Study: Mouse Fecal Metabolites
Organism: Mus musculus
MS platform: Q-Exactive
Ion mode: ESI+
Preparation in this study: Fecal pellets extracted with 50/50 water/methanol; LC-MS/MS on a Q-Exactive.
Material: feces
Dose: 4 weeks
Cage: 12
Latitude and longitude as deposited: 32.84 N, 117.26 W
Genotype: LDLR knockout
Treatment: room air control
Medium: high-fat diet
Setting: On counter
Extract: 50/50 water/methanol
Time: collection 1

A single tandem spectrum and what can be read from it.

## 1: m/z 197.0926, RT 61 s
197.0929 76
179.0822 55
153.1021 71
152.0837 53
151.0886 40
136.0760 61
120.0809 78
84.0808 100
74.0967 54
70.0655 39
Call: Peaks explained: 153.1021 C8H13N2O+, 136.0760 C8H10NO+, 120.0809 C8H10N+, 84.0808 C5H10N+. Ion formula probably C9H13N2O3+.
